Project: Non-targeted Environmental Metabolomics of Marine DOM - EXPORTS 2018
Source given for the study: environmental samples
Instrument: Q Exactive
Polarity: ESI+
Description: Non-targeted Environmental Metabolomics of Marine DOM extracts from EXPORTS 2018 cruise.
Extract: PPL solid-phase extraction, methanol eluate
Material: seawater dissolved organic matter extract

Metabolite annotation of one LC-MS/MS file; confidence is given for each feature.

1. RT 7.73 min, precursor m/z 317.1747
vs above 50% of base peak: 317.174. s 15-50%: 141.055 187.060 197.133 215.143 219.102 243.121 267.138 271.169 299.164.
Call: The ion is C19H25O4+.
Fragment ions: 141.055 = C7H9O3+; 197.133 = C15H17+; 215.143 = C15H19O+; 219.102 = C13H15O3+ (C6H10O lost); 267.138 = C18H19O2+ (CH6O2 lost); 271.169 = C18H23O2+ (CH2O2 lost); 299.164 = C19H23O3+ (H2O lost); 317.174 = C19H25O4+ (precursor)

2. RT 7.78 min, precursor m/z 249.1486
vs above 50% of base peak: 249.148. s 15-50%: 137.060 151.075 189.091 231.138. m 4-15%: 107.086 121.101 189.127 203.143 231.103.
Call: The ion is C15H21O3+.
Fragment ions: 107.086 = C8H11+; 121.101 = C9H13+; 137.060 = C8H9O2+; 151.075 = C9H11O2+ (C6H10O lost); 189.091 = C12H13O2+ (C3H8O lost); 189.127 = C13H17O+ (C2H4O2 lost); 203.143 = C14H19O+ (CH2O2 lost); 231.138 = C15H19O2+ (H2O lost); 249.148 = C15H21O3+ (precursor)

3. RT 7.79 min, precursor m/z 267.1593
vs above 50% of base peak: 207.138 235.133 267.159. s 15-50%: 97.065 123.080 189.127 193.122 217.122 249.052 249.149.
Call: The ion is C15H23O4+.
Fragment ions: 97.065 = C6H9O+; 189.127 = C13H17O+ (C2H6O3 lost); 193.122 = C12H17O2+ (C3H6O2 lost); 207.138 = C13H19O2+ (C2H4O2 lost); 217.122 = C14H17O2+ (CH6O2 lost); 235.133 = C14H19O3+ (CH4O lost); 249.149 = C15H21O3+ (H2O lost); 267.159 = C15H23O4+ (precursor)

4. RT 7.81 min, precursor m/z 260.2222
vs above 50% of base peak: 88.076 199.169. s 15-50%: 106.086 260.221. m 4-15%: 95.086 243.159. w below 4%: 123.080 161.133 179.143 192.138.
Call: Ion C14H30NO3+, likely [M+H]+ of C14H29NO3; structure open. Class: Fatty Acyls.
Chance of each structure for C14H29NO3 [M+H]+: N,N-bis(2-hydroxyethyl)decanamide, CCCCCCCCCC(=O)N(CCO)CCO, p=0.37; 2-(2-hydroxyethylamino)ethyl decanoate, CCCCCCCCCC(=O)OCCNCCO, p=0.08; something else, p=0.55
Fragment ions: 88.076 = C4H10NO+; 95.086 = C7H11+; 106.086 = C4H12NO2+; 199.169 = C12H23O2+ (C2H7NO lost); 260.221 = C14H30NO3+ (precursor)

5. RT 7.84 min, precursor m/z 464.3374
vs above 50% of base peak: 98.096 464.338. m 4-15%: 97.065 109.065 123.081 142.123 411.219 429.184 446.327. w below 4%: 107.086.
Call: The ion is C27H46NO5+.
Fragment ions: 97.065 = C6H9O+; 98.096 = C6H12N+; 107.086 = C8H11+; 109.065 = C7H9O+; 142.123 = C8H16NO+; 446.327 = C27H44NO4+ (H2O lost); 464.338 = C27H46NO5+ (precursor)

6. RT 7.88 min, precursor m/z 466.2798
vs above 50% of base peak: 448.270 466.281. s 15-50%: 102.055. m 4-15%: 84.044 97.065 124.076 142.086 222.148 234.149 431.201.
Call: The ion is C25H40NO7+.
Fragment ions: 84.044 = C4H6NO+; 97.065 = C6H9O+; 102.055 = C4H8NO2+; 124.076 = C7H10NO+; 142.086 = C7H12NO2+; 222.148 = C13H20NO2+; 234.149 = C14H20NO2+; 448.270 = C25H38NO6+ (H2O lost); 466.281 = C25H40NO7+ (precursor)

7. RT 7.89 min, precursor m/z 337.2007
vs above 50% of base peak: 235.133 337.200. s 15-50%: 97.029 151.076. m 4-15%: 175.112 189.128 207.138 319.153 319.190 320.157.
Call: The ion is C19H29O5+.
Fragment ions: 97.029 = C5H5O2+; 151.076 = C9H11O2+; 175.112 = C12H15O+; 189.128 = C13H17O+; 207.138 = C13H19O2+; 235.133 = C14H19O3+; 319.190 = C19H27O4+ (H2O lost); 337.200 = C19H29O5+ (precursor)

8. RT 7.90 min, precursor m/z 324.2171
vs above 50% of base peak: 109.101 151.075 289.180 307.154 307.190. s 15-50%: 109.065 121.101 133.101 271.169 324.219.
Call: The ion is C18H30NO4+.
Fragment ions: 109.065 = C7H9O+; 109.101 = C8H13+; 121.101 = C9H13+; 133.101 = C10H13+; 151.075 = C9H11O2+; 271.169 = C18H23O2+ (2 H2O + NH3 lost); 289.180 = C18H25O3+ (H2O + NH3 lost); 307.190 = C18H27O4+ (NH3 lost); 324.219 = C18H30NO4+ (precursor)

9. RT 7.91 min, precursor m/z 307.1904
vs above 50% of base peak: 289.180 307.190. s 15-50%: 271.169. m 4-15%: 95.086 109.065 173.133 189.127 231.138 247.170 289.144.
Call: Level 3: related to the [M+H]+ ion of parthenolide, C=C1C(=O)OC2C1CCC(C)=CCCC1(C)OC21, with +C3H6O (+58.0419 Da). (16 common, 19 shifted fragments) Formula C18H26O4, [M+H]+. The link is tentative. Co-elutes with 8, which gives this ion as a fragment: possibly formed in the source.
Fragment ions: 95.086 = C7H11+; 109.065 = C7H9O+; 189.127 = C13H17O+; 231.138 = C15H19O2+ (C3H8O2 lost); 247.170 = C16H23O2+ (C2H4O2 lost); 271.169 = C18H23O2+ (2 H2O lost); 289.180 = C18H25O3+ (H2O lost); 307.190 = C18H27O4+ (precursor)

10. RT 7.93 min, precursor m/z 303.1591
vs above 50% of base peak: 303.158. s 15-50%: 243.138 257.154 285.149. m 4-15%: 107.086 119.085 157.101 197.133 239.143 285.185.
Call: The ion is C18H23O4+.
Fragment ions: 107.086 = C8H11+; 119.085 = C9H11+; 157.101 = C12H13+; 197.133 = C15H17+; 239.143 = C17H19O+ (CH2O2 + H2O lost); 243.138 = C16H19O2+ (C2H4O2 lost); 257.154 = C17H21O2+ (CH2O2 lost); 285.149 = C18H21O3+ (H2O lost); 303.158 = C18H23O4+ (precursor)

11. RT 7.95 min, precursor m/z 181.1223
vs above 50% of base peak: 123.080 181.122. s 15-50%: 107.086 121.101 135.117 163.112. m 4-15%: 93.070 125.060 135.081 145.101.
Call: The ion is C11H17O2+.
Fragment ions: 93.070 = C7H9+ (C4H8O2 lost); 107.086 = C8H11+ (C3H6O2 lost); 121.101 = C9H13+ (C2H4O2 lost); 125.060 = C7H9O2+ (C4H8 lost); 135.081 = C9H11O+ (C2H6O lost); 135.117 = C10H15+ (CH2O2 lost); 145.101 = C11H13+ (2 H2O lost); 163.112 = C11H15O+ (H2O lost); 181.122 = C11H17O2+ (precursor)

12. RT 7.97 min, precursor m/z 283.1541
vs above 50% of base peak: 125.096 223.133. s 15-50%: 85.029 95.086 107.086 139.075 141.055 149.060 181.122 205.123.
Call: The ion is C15H23O5+.
Fragment ions: 85.029 = C4H5O2+; 95.086 = C7H11+; 107.086 = C8H11+; 125.096 = C8H13O+; 139.075 = C8H11O2+; 141.055 = C7H9O3+; 149.060 = C9H9O2+; 181.122 = C11H17O2+; 205.123 = C13H17O2+ (C2H6O3 lost); 223.133 = C13H19O3+ (C2H4O2 lost)

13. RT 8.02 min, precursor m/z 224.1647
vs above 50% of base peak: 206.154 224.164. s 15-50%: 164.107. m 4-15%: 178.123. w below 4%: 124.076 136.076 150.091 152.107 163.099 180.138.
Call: Ion C13H22NO2+, likely [M+H]+ of C13H21NO2; structure open.
Fragment ions: 150.091 = C9H12NO+ (C4H10O lost); 152.107 = C9H14NO+ (C4H8O lost); 164.107 = C10H14NO+ (C3H8O lost); 178.123 = C11H16NO+ (C2H6O lost); 206.154 = C13H20NO+ (H2O lost); 224.164 = C13H22NO2+ (precursor)

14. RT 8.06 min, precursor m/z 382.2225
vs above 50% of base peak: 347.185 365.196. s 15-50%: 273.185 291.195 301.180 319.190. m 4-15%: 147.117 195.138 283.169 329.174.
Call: Ion C20H32NO6+, likely [M+NH4]+ of C20H28O6; structure open.
Fragment ions: 147.117 = C11H15+; 195.138 = C12H19O2+; 273.185 = C18H25O2+; 283.169 = C19H23O2+ (CH9NO4 lost); 291.195 = C18H27O3+ (C2H5NO3 lost); 301.180 = C19H25O3+ (CH7NO3 lost); 319.190 = C19H27O4+ (CH5NO2 lost); 329.174 = C20H25O4+ (2 H2O + NH3 lost); 347.185 = C20H27O5+ (H2O + NH3 lost); 365.196 = C20H29O6+ (NH3 lost)

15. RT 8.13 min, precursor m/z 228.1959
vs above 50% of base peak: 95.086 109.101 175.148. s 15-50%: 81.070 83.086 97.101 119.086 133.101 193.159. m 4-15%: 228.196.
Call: The ion is C13H26NO2+. Class: Fatty Acyls.
Fragment ions: 81.070 = C6H9+; 83.086 = C6H11+; 95.086 = C7H11+; 97.101 = C7H13+; 109.101 = C8H13+; 119.086 = C9H11+; 133.101 = C10H13+ (C3H13NO2 lost); 175.148 = C13H19+ (2 H2O + NH3 lost); 193.159 = C13H21O+ (H2O + NH3 lost); 228.196 = C13H26NO2+ (precursor)

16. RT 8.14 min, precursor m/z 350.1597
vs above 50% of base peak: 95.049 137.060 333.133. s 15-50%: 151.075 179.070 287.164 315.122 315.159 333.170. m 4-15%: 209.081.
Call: Ion C18H24NO6+, likely [M+NH4]+ of C18H20O6; structure open.
Fragment ions: 95.049 = C6H7O+; 137.060 = C8H9O2+; 151.075 = C9H11O2+; 179.070 = C10H11O3+; 209.081 = C11H13O4+; 315.122 = C18H19O5+ (H2O + NH3 lost); 333.133 = C18H21O6+ (NH3 lost)

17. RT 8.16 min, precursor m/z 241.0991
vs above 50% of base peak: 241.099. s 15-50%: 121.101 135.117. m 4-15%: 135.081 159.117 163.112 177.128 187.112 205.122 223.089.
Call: The ion is C13H18ClO2+.
Fragment ions: 121.101 = C9H13+; 135.081 = C9H11O+; 135.117 = C10H15+; 159.117 = C12H15+ (CH3ClO2 lost); 163.112 = C11H15O+ (C2H3ClO lost); 177.128 = C12H17O+ (CHClO lost); 187.112 = C13H15O+ (H3ClO lost); 205.122 = C13H17O2+ (HCl lost); 223.089 = C13H16ClO+ (H2O lost); 241.099 = C13H18ClO2+ (precursor)

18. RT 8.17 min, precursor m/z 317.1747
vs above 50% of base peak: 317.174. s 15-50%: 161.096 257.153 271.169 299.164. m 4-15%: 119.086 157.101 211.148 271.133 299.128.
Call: The ion is C19H25O4+.
Fragment ions: 119.086 = C9H11+; 157.101 = C12H13+; 161.096 = C11H13O+; 211.148 = C16H19+; 257.153 = C17H21O2+ (C2H4O2 lost); 271.133 = C17H19O3+ (C2H6O lost); 271.169 = C18H23O2+ (CH2O2 lost); 299.164 = C19H23O3+ (H2O lost); 317.174 = C19H25O4+ (precursor)

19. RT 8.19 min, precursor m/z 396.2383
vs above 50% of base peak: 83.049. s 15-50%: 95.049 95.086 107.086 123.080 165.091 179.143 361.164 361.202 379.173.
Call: The ion is C21H34NO6+.
Fragment ions: 83.049 = C5H7O+; 95.049 = C6H7O+; 95.086 = C7H11+; 107.086 = C8H11+; 165.091 = C10H13O2+; 179.143 = C12H19O+; 361.202 = C21H29O5+ (H2O + NH3 lost)

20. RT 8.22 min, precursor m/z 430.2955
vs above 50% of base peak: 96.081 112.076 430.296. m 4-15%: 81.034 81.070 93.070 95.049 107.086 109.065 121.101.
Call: The ion is C26H40NO4+.
Fragment ions: 81.034 = C5H5O+; 81.070 = C6H9+; 93.070 = C7H9+; 95.049 = C6H7O+; 96.081 = C6H10N+; 107.086 = C8H11+; 109.065 = C7H9O+; 112.076 = C6H10NO+; 121.101 = C9H13+; 430.296 = C26H40NO4+ (precursor)

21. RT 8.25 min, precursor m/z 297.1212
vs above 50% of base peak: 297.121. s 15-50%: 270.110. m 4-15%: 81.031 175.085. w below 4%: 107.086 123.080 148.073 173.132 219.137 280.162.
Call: Ion C15H18N2NaO3+, likely [M+Na]+ of C15H18N2O3; structure open.
Fragment ions: 81.031 = C3H6NaO+; 107.086 = C8H11+; 148.073 = C7H11NNaO+; 173.132 = C13H17+; 175.085 = C8H12N2NaO+; 270.110 = C14H17NNaO3+ (HCN lost); 297.121 = C15H18N2NaO3+ (precursor)

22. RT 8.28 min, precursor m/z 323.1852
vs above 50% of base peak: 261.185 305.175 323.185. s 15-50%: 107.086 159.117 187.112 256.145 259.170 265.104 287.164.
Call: Ion C18H27O5+, likely [M+H]+ of C18H26O5; structure open.
Fragment ions: 107.086 = C8H11+; 159.117 = C12H15+; 187.112 = C13H15O+; 256.145 = C17H20O2+•; 259.170 = C17H23O2+ (CH2O2 + H2O lost); 261.185 = C17H25O2+ (CH2O3 lost); 287.164 = C18H23O3+ (2 H2O lost); 305.175 = C18H25O4+ (H2O lost); 323.185 = C18H27O5+ (precursor)

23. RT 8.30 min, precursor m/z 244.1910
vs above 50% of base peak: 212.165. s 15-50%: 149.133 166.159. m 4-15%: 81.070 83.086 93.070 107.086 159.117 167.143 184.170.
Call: Ion C13H26NO3+, likely [M+H]+ of C13H25NO3; structure open.
Fragment ions: 81.070 = C6H9+; 83.086 = C6H11+; 93.070 = C7H9+; 107.086 = C8H11+; 149.133 = C11H17+ (C2H9NO3 lost); 159.117 = C12H15+ (CH11NO3 lost); 166.159 = C11H20N+ (C2H6O3 lost); 167.143 = C11H19O+ (C2H7NO2 lost); 184.170 = C11H22NO+ (C2H4O2 lost); 212.165 = C12H22NO2+ (CH4O lost)

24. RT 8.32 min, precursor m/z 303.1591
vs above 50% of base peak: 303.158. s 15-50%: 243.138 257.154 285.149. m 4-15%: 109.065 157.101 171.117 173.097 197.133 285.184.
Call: The ion is C18H23O4+.
Fragment ions: 109.065 = C7H9O+; 157.101 = C12H13+; 171.117 = C13H15+; 173.097 = C12H13O+; 197.133 = C15H17+; 243.138 = C16H19O2+ (C2H4O2 lost); 257.154 = C17H21O2+ (CH2O2 lost); 285.149 = C18H21O3+ (H2O lost); 303.158 = C18H23O4+ (precursor)

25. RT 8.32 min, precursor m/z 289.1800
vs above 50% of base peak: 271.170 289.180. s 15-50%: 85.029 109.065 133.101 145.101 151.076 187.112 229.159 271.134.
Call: The ion is C18H25O3+.
Fragment ions: 85.029 = C4H5O2+; 109.065 = C7H9O+; 133.101 = C10H13+; 145.101 = C11H13+; 151.076 = C9H11O2+; 187.112 = C13H15O+; 229.159 = C16H21O+ (C2H4O2 lost); 271.170 = C18H23O2+ (H2O lost); 289.180 = C18H25O3+ (precursor)

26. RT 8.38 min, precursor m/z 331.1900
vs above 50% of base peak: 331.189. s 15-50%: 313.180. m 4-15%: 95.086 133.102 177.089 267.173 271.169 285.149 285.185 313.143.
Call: The ion is C20H27O4+.
Fragment ions: 95.086 = C7H11+; 133.102 = C10H13+; 271.169 = C18H23O2+ (C2H4O2 lost); 285.149 = C18H21O3+ (C2H6O lost); 285.185 = C19H25O2+ (CH2O2 lost); 313.180 = C20H25O3+ (H2O lost); 331.189 = C20H27O4+ (precursor)

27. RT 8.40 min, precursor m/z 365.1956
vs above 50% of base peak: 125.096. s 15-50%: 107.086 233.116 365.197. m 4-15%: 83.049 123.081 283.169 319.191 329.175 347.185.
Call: Ion C20H29O6+, likely [M+H]+ of C20H28O6; structure open.
Fragment ions: 83.049 = C5H7O+; 107.086 = C8H11+; 125.096 = C8H13O+; 283.169 = C19H23O2+ (CH6O4 lost); 319.191 = C19H27O4+ (CH2O2 lost); 329.175 = C20H25O4+ (2 H2O lost); 347.185 = C20H27O5+ (H2O lost); 365.197 = C20H29O6+ (precursor)

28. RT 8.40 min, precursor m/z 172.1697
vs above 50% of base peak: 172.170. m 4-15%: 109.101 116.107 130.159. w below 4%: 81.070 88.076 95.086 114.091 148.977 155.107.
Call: Ion C10H22NO+, likely [M+H]+ of C10H21NO; structure open.
Chance of each structure for C10H21NO [M+H]+: N,N-Dibutylacetamide, CCCCN(CCCC)C(C)=O, p=0.14; something else, p=0.86
Fragment ions: 81.070 = C6H9+ (C4H13NO lost); 88.076 = C4H10NO+ (C6H12 lost); 95.086 = C7H11+ (C3H11NO lost); 109.101 = C8H13+ (C2H9NO lost); 114.091 = C6H12NO+ (C4H10 lost); 116.107 = C6H14NO+ (C4H8 lost); 130.159 = C8H20N+ (C2H2O lost); 172.170 = C10H22NO+ (precursor)

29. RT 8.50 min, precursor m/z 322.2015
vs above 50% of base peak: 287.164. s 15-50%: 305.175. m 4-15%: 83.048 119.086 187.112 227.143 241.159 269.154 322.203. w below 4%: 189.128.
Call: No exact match. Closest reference: Psilostachyin B, C=C1C(=O)OC2C1CCC(C)=C1CCC(=O)OC12C ([M+NH4]+ 280.1543), shifted by +42.0470 (+C3H6). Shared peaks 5, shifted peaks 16. That gives C18H24O4 ([M+NH4]+). Treat the relationship as a lead only.
Fragment ions: 119.086 = C9H11+; 187.112 = C13H15O+; 189.128 = C13H17O+; 227.143 = C16H19O+ (C2H9NO3 lost); 241.159 = C17H21O+ (CH7NO3 lost); 269.154 = C18H21O2+ (2 H2O + NH3 lost); 287.164 = C18H23O3+ (H2O + NH3 lost); 305.175 = C18H25O4+ (NH3 lost); 322.203 = C18H28NO4+ (precursor)

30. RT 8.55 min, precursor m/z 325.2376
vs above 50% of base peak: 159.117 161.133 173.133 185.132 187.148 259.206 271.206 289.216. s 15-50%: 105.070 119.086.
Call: The ion is C19H33O4+.
Fragment ions: 105.070 = C8H9+; 119.086 = C9H11+; 159.117 = C12H15+; 161.133 = C12H17+; 173.133 = C13H17+; 259.206 = C18H27O+ (CH6O3 lost); 271.206 = C19H27O+ (3 H2O lost); 289.216 = C19H29O2+ (2 H2O lost)

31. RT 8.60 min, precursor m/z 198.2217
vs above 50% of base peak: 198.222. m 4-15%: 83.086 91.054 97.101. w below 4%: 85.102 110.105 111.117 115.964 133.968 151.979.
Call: The ion is C13H28N+.
Fragment ions: 83.086 = C6H11+; 85.102 = C6H13+; 97.101 = C7H13+; 111.117 = C8H15+ (C5H13N lost); 198.222 = C13H28N+ (precursor)

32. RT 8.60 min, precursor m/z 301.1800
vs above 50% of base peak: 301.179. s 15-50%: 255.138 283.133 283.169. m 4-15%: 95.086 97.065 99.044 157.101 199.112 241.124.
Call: The ion is C19H25O3+.
Fragment ions: 95.086 = C7H11+; 97.065 = C6H9O+; 99.044 = C5H7O2+; 157.101 = C12H13+; 199.112 = C14H15O+; 255.138 = C17H19O2+ (C2H6O lost); 283.169 = C19H23O2+ (H2O lost); 301.179 = C19H25O3+ (precursor)

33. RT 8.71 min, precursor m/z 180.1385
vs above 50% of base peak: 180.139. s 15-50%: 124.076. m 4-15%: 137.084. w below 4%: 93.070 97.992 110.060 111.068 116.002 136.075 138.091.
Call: The ion is C11H18NO+.
Fragment ions: 110.060 = C6H8NO+ (C5H10 lost); 124.076 = C7H10NO+ (C4H8 lost); 136.075 = C8H10NO+ (C3H8 lost); 137.084 = C8H11NO+•; 138.091 = C8H12NO+ (C3H6 lost); 180.139 = C11H18NO+ (precursor)

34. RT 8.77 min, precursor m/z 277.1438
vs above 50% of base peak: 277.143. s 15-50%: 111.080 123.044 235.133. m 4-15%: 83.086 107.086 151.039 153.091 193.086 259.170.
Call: The ion is C16H21O4+.
Fragment ions: 83.086 = C6H11+; 107.086 = C8H11+; 111.080 = C7H11O+; 123.044 = C7H7O2+; 151.039 = C8H7O3+; 153.091 = C9H13O2+; 193.086 = C11H13O3+ (C5H8O lost); 235.133 = C14H19O3+ (C2H2O lost); 277.143 = C16H21O4+ (precursor)

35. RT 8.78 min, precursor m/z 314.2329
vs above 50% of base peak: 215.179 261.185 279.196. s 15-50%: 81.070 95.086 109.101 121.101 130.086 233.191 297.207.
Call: The ion is C17H32NO4+.
Fragment ions: 81.070 = C6H9+; 95.086 = C7H11+; 109.101 = C8H13+; 121.101 = C9H13+; 215.179 = C16H23+ (CH9NO4 lost); 233.191 = C16H25O+ (CH7NO3 lost); 261.185 = C17H25O2+ (2 H2O + NH3 lost); 279.196 = C17H27O3+ (H2O + NH3 lost); 297.207 = C17H29O4+ (NH3 lost)

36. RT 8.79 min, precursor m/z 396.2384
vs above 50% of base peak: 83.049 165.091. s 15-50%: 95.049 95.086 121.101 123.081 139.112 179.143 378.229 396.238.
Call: The ion is C21H34NO6+.
Fragment ions: 83.049 = C5H7O+; 95.049 = C6H7O+; 95.086 = C7H11+; 121.101 = C9H13+; 139.112 = C9H15O+; 165.091 = C10H13O2+; 179.143 = C12H19O+; 378.229 = C21H32NO5+ (H2O lost); 396.238 = C21H34NO6+ (precursor)

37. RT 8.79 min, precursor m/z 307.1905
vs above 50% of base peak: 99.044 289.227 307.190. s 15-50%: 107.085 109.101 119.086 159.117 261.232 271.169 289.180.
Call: The ion is C18H27O4+.
Fragment ions: 99.044 = C5H7O2+; 107.085 = C8H11+; 109.101 = C8H13+; 119.086 = C9H11+; 159.117 = C12H15+; 271.169 = C18H23O2+ (2 H2O lost); 289.180 = C18H25O3+ (H2O lost); 307.190 = C18H27O4+ (precursor)

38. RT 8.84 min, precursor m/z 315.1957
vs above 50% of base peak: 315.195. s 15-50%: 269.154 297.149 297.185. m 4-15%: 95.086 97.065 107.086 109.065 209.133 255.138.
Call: The ion is C20H27O3+.
Fragment ions: 95.086 = C7H11+; 97.065 = C6H9O+; 107.086 = C8H11+; 109.065 = C7H9O+; 209.133 = C16H17+; 255.138 = C17H19O2+ (C3H8O lost); 269.154 = C18H21O2+ (C2H6O lost); 297.185 = C20H25O2+ (H2O lost); 315.195 = C20H27O3+ (precursor)
